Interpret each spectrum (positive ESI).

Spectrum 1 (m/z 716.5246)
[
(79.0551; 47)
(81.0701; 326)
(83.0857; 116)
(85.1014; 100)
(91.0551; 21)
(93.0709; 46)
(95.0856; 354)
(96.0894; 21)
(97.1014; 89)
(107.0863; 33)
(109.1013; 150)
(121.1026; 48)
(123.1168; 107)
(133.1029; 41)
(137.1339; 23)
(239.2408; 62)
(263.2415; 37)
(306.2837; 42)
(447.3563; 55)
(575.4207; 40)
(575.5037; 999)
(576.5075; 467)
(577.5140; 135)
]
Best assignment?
PE 34:2, C39H74NO8P, [M+H]+; phosphatidylethanolamine by its class-specific fragments. It comes off at 283 s.
Assigned peaks: 79.0551: C6H7+; 81.0701: C6H9+; 83.0857: C6H11+; 85.1014: C6H13+; 93.0709: C7H9+; 95.0856: C7H11+; 97.1014: C7H13+; 109.1013: C8H13+; 123.1168: C9H15+; 575.5037: C37H67O4+

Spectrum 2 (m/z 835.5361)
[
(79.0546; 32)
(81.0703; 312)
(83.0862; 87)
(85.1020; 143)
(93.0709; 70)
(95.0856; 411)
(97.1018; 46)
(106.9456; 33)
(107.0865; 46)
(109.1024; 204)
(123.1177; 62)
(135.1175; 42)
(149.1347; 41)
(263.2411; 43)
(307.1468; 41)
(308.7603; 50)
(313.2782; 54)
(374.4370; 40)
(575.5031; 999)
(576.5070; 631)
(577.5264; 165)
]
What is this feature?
Likely formula C43H79O13P ([M+H]+, ion C43H80O13P+). Likely class: Glycerophospholipids. It comes off at 290 s.
Assigned peaks: 81.0703: C6H9+; 83.0862: C6H11+; 85.1020: C6H13+; 93.0709: C7H9+; 95.0856: C7H11+; 97.1018: C7H13+; 107.0865: C8H11+; 123.1177: C9H15+; 135.1175: C10H15+; 575.5031: C37H67O4+

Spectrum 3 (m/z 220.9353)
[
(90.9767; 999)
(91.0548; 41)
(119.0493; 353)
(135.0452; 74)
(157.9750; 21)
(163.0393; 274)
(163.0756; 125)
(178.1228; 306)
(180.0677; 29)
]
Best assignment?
Unknown. It comes off at 279 s.

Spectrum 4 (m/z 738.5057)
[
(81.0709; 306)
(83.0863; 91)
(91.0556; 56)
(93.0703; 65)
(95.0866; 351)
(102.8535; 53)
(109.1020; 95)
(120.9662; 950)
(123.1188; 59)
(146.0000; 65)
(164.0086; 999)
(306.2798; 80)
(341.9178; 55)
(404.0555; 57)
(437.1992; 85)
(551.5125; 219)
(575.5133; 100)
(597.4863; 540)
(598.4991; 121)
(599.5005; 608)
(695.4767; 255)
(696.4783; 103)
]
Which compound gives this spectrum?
Likely formula C39H74NO8P ([M+Na]+, ion C39H74NNaO8P+). Likely class: Glycerophospholipids. It comes off at 294 s.
Assigned peaks: 81.0709: C6H9+; 83.0863: C6H11+; 93.0703: C7H9+; 109.1020: C8H13+; 146.0000: C4H5NO3P+; 164.0086: C2H8NNaO4P+; 306.2798: C20H36NO+; 599.5005: C37H68NaO4+

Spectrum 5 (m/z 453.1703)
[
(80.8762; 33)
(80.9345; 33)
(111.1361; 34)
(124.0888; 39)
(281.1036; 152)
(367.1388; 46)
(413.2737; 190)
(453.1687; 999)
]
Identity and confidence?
No annotation. It comes off at 290 s.

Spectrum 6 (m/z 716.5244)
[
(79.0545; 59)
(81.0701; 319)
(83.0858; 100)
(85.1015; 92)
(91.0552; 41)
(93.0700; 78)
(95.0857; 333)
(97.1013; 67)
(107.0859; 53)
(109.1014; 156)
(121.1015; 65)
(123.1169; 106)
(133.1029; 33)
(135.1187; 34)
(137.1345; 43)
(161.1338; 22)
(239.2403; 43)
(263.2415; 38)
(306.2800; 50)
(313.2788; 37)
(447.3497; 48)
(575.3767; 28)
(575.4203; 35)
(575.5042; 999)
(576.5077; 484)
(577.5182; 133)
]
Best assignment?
Lipid: PE 34:2 (C39H74NO8P, [M+H]+). Sum composition; the individual chains are not resolved. It comes off at 289 s.
Assigned peaks: 79.0545: C6H7+; 81.0701: C6H9+; 83.0858: C6H11+; 85.1015: C6H13+; 91.0552: C7H7+; 93.0700: C7H9+; 95.0857: C7H11+; 97.1013: C7H13+; 107.0859: C8H11+; 109.1014: C8H13+; 121.1015: C9H13+; 123.1169: C9H15+; 306.2800: C20H36NO+; 447.3497: C28H47O4+; 575.5042: C37H67O4+; 577.5182: C37H69O4+

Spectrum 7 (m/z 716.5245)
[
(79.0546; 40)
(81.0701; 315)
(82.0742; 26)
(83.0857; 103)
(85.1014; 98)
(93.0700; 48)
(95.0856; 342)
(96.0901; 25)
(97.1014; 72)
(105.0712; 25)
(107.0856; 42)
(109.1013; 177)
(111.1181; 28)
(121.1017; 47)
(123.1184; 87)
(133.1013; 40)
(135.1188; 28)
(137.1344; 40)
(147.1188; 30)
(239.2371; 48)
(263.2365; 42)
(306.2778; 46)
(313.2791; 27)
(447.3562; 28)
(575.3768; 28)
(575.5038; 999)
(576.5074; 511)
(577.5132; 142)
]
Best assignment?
phosphatidylethanolamine; PE 34:2; C39H74NO8P; [M+H]+. It comes off at 294 s.
Assigned peaks: 79.0546: C6H7+; 81.0701: C6H9+; 83.0857: C6H11+; 85.1014: C6H13+; 93.0700: C7H9+; 95.0856: C7H11+; 97.1014: C7H13+; 107.0856: C8H11+; 109.1013: C8H13+; 121.1017: C9H13+; 133.1013: C10H13+; 239.2371: C16H31O+; 263.2365: C18H31O+; 306.2778: C20H36NO+; 575.5038: C37H67O4+

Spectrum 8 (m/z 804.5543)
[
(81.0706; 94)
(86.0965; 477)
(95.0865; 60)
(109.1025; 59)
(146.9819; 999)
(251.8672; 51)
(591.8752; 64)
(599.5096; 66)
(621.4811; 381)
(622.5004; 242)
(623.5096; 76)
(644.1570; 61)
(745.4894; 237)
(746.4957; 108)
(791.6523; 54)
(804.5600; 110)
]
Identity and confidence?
Likely formula C44H80NO8P ([M+Na]+, ion C44H80NNaO8P+). Likely class: Glycerophospholipids. It comes off at 295 s.
Assigned peaks: 81.0706: C6H9+; 86.0965: C5H12N+; 95.0865: C7H11+; 146.9819: C2H5NaO4P+; 804.5600: precursor

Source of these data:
Organism or sample type: Zea mays with Bacillus subtilis
Mass spectrometer: Q-Exactive
Study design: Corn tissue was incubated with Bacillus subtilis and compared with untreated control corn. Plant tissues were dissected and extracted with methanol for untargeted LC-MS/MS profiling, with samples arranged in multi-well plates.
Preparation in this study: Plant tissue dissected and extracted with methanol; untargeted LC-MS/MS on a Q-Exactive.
Material: corn plant tissue
Extract: methanol
Treatment: Bacillus subtilis inoculation
Study: Corn-Bacillus Interaction V
Keywords: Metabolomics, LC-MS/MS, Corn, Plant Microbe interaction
